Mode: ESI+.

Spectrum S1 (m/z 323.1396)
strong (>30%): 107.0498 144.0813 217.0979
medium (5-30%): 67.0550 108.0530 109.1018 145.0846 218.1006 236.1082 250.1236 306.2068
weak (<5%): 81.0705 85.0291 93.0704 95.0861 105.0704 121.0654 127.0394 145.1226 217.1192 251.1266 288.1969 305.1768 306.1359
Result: C19H19N2O3+; most likely C19H18N2O3 as [M+H]+. No structure assigned. (p = 0.93). Eluted at 640 s.
Assigned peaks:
- 250.1236 = C17H16NO+ loss of C2H3NO2
- 236.1082 = C16H14NO+ loss of C3H5NO2
- 217.0979 = C12H13N2O2+ loss of C7H6O
- 144.0813 = C10H10N+ loss of C9H9NO3
- 109.1018 = C8H13+
- 107.0498 = C7H7O+
- 93.0704 = C7H9+
- 85.0291 = C4H5O2+
- 81.0705 = C6H9+
- 67.0550 = C5H7+
Structure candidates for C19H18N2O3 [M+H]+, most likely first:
- O=C(O)C1Cc2c([nH]c3ccccc23)CN1Cc1ccc(O)cc1: 0.41
- none of these: 0.59

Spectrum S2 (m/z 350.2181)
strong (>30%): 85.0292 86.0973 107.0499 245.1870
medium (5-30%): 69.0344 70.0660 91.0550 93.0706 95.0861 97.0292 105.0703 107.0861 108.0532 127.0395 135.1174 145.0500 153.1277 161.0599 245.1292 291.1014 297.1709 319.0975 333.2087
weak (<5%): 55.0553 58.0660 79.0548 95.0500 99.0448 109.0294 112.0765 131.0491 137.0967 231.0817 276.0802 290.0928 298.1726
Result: The ion is C16H32NO7+. (p = 1.00). Eluted at 637 s.
Assigned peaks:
- 297.1709 = C16H25O5+ loss of 2 H2O + NH3
- 161.0599 = C10H9O2+ loss of C6H23NO5
- 153.1277 = C10H17O+ loss of C6H15NO6
- 145.0500 = C6H9O4+
- 137.0967 = C9H13O+
- 135.1174 = C10H15+
- 131.0491 = C9H7O+
- 127.0395 = C6H7O3+
- 109.0294 = C6H5O2+
- 107.0861 = C8H11+
- 107.0499 = C7H7O+
- 105.0703 = C8H9+
- 99.0448 = C5H7O2+
- 97.0292 = C5H5O2+
- 95.0861 = C7H11+
- 95.0500 = C6H7O+
- 93.0706 = C7H9+
- 91.0550 = C7H7+
- 85.0292 = C4H5O2+
- 79.0548 = C6H7+
- 69.0344 = C4H5O+
- 55.0553 = C4H7+

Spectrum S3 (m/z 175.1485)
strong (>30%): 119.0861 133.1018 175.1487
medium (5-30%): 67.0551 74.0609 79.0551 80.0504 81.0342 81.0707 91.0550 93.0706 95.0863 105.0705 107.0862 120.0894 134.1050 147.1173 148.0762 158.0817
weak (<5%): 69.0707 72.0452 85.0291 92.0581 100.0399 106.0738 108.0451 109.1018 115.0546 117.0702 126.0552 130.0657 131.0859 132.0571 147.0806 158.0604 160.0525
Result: The ion is C13H19+. (p = 1.00). Eluted at 634 s.
Assigned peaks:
- 175.1487 = C13H19+ precursor
- 147.1173 = C11H15+ loss of C2H4
- 133.1018 = C10H13+ loss of C3H6
- 131.0859 = C10H11+ loss of C3H8
- 119.0861 = C9H11+ loss of C4H8
- 117.0702 = C9H9+ loss of C4H10
- 109.1018 = C8H13+ loss of C5H6
- 107.0862 = C8H11+ loss of C5H8
- 105.0705 = C8H9+ loss of C5H10
- 95.0863 = C7H11+ loss of C6H8
- 93.0706 = C7H9+ loss of C6H10
- 91.0550 = C7H7+ loss of C6H12
- 81.0707 = C6H9+ loss of C7H10
- 79.0551 = C6H7+ loss of C7H12
- 69.0707 = C5H9+ loss of C8H10
- 67.0551 = C5H7+ loss of C8H12

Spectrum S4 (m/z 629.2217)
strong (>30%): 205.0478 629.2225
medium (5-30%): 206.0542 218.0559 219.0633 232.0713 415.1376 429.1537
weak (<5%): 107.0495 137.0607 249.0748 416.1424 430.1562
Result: C30H38NaO13+; most likely C30H38O13 as [M+Na]+. No structure assigned. (p = 0.99). Eluted at 643 s.
Assigned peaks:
- 629.2225 = C30H38NaO13+ precursor
- 429.1537 = C21H26NaO8+
- 415.1376 = C20H24NaO8+
- 232.0713 = C11H13NaO4+•
- 219.0633 = C10H12NaO4+
- 218.0559 = C10H11NaO4+•
- 205.0478 = C9H10NaO4+
- 137.0607 = C8H9O2+
Structure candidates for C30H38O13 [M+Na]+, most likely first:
- COc1cc(C(O)C(CO)Oc2c(OC)cc(C(O)C(CO)Oc3c(OC)cc(CO)cc3OC)cc2OC)ccc1O (in silico): 0.19
- none of these: 0.81

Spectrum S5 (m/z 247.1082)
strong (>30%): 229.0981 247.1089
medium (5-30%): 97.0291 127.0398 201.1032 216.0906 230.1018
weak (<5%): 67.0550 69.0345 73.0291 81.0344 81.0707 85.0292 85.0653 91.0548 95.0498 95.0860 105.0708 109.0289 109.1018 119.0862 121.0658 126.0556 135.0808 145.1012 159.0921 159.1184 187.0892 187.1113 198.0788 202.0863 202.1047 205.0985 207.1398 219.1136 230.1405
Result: C13H15N2O3+; most likely C13H14N2O3 as [M+H]+. No structure assigned. (p = 0.84). Eluted at 644 s.
Assigned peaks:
- 247.1089 = C13H15N2O3+ precursor
- 229.0981 = C13H13N2O2+ loss of H2O
- 216.0906 = C12H12N2O2+•
- 205.0985 = C11H13N2O2+ loss of C2H2O
- 201.1032 = C12H13N2O+ loss of CH2O2
- 159.0921 = C10H11N2+ loss of C3H4O3
- 145.1012 = C11H13+ loss of C2H2N2O3
- 127.0398 = C6H7O3+ loss of C7H8N2
- 119.0862 = C9H11+ loss of C4H4N2O3
- 109.0289 = C6H5O2+ loss of C7H10N2O
- 105.0708 = C8H9+ loss of C5H6N2O3
- 97.0291 = C5H5O2+ loss of C8H10N2O
- 95.0498 = C6H7O+ loss of C7H8N2O2
- 91.0548 = C7H7+ loss of C6H8N2O3
- 85.0292 = C4H5O2+ loss of C9H10N2O
- 81.0707 = C6H9+ loss of C7H6N2O3
- 81.0344 = C5H5O+ loss of C8H10N2O2
- 69.0345 = C4H5O+ loss of C9H10N2O2
- 67.0550 = C5H7+ loss of C8H8N2O3
Structure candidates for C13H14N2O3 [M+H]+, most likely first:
- 6,7-dimethoxy-2,3,4,9-tetrahydropyrido[3,4-b]indol-1-one, COc1cc2[nH]c3c(c2cc1OC)CCNC3=O: 0.13
- CC1=C(N)C(=O)c2c(C)c3n(c2C1=O)CCC3O: 0.06
- CC(=O)C(=O)NCCc1c[nH]c2ccc(O)cc12 (in silico): 0.05
- CC1=C(N2CC2)C(=O)c2c([nH]c(CO)c2C)C1=O: 0.05
- N-Acetyltryptophan, CC(=O)NC(Cc1c[nH]c2ccccc12)C(=O)O: 0.04
- none of these: 0.67

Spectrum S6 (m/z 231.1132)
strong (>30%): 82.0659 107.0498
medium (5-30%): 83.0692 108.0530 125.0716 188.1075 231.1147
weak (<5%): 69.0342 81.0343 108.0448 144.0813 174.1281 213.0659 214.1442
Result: C13H15N2O2+; most likely C13H14N2O2 as [M+H]+. No structure assigned. (p = 0.98). Eluted at 644 s.
Assigned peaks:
- 231.1147 = C13H15N2O2+ precursor
- 188.1075 = C12H14NO+ loss of HNCO
- 125.0716 = C6H9N2O+ loss of C7H6O
- 108.0448 = C6H6NO+ loss of C7H9NO
- 107.0498 = C7H7O+ loss of C6H8N2O
- 82.0659 = C5H8N+ loss of C8H7NO2
Structure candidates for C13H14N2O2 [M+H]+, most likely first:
- N-[(4-hydroxyphenyl)methyl]-1-methylpyrrole-2-carboxamide, Cn1cccc1C(=O)NCc1ccc(O)cc1: 0.18
- none of these: 0.82

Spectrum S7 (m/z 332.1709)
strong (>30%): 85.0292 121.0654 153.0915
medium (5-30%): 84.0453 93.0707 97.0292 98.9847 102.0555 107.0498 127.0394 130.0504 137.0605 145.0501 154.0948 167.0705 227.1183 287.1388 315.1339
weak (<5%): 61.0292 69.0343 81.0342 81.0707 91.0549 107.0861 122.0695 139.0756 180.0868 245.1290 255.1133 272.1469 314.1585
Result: C15H26NO7+; most likely C15H22O7 as [M+NH4]+. No structure assigned. (p = 0.98). Eluted at 634 s.
Assigned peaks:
- 167.0705 = C9H11O3+ loss of C6H15NO4
- 153.0915 = C9H13O2+ loss of C6H13NO5
- 145.0501 = C6H9O4+ loss of C9H17NO3
- 137.0605 = C8H9O2+ loss of C7H17NO5
- 127.0394 = C6H7O3+
- 121.0654 = C8H9O+
- 107.0498 = C7H7O+
- 97.0292 = C5H5O2+
- 93.0707 = C7H9+
- 85.0292 = C4H5O2+

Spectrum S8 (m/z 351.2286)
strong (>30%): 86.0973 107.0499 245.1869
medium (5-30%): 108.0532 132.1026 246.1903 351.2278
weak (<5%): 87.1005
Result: C19H31N2O4+; most likely C19H30N2O4 as [M+H]+. No structure assigned. (p = 0.99). Eluted at 634 s.
Assigned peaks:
- 351.2278 = C19H31N2O4+ precursor
- 245.1869 = C12H25N2O3+ loss of C7H6O
- 132.1026 = C6H14NO2+
- 107.0499 = C7H7O+
- 86.0973 = C5H12N+

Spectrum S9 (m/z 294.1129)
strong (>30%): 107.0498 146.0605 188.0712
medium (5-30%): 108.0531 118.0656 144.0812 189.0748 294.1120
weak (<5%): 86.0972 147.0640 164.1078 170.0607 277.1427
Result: Ion formula probably C18H16NO3+. (p = 0.57). Eluted at 640 s.
Assigned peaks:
- 294.1120 = C18H16NO3+ precursor
- 188.0712 = C11H10NO2+ loss of C7H6O
- 146.0605 = C9H8NO+ loss of C9H8O2
- 144.0812 = C10H10N+ loss of C8H6O3
- 118.0656 = C8H8N+ loss of C10H8O3
- 107.0498 = C7H7O+ loss of C11H9NO2

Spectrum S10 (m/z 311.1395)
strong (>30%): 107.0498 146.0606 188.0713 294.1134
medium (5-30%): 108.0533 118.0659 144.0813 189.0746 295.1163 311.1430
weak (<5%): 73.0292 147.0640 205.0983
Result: Level 3: C18H18N2O3 | [M+H]+ | c1ccc(O)c(CNC(Cc2c[nH]c3ccccc23)C(=O)O)c1 or isomer. Eluted at 639 s.
Assigned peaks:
- 311.1430 = C18H19N2O3+ precursor
- 294.1134 = C18H16NO3+ loss of NH3
- 205.0983 = C11H13N2O2+ loss of C7H6O
- 188.0713 = C11H10NO2+ loss of C7H9NO
- 146.0606 = C9H8NO+ loss of C9H11NO2
- 144.0813 = C10H10N+ loss of C8H9NO3
- 118.0659 = C8H8N+ loss of C10H11NO3
- 107.0498 = C7H7O+

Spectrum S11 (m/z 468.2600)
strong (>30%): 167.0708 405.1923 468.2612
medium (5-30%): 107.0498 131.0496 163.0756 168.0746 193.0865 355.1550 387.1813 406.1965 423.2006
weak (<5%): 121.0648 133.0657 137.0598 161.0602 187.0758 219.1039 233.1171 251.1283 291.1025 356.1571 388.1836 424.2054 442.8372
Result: C24H38NO8+; most likely C24H34O8 as [M+NH4]+. No structure assigned. (p = 0.94). Eluted at 642 s.
Assigned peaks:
- 468.2612 = C24H38NO8+ precursor
- 405.1923 = C22H29O7+ loss of C2H9NO
- 387.1813 = C22H27O6+ loss of C2H11NO2
- 193.0865 = C11H13O3+
- 167.0708 = C9H11O3+
- 163.0756 = C10H11O2+
- 131.0496 = C9H7O+
- 107.0498 = C7H7O+
Structure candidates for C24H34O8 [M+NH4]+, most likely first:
- COCC(Cc1cc(OC)c(O)c(OC)c1)C(COC)Cc1cc(OC)c(O)c(OC)c1 (in silico): 0.15
- none of these: 0.85

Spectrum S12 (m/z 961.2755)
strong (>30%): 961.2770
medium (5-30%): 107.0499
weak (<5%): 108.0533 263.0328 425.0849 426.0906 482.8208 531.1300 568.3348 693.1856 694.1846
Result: Unassigned. Eluted at 640 s.

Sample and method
Sample origin: Cyrtopodium glutiniferum
Mass spectrometer: Q Exactive Plus
Preparation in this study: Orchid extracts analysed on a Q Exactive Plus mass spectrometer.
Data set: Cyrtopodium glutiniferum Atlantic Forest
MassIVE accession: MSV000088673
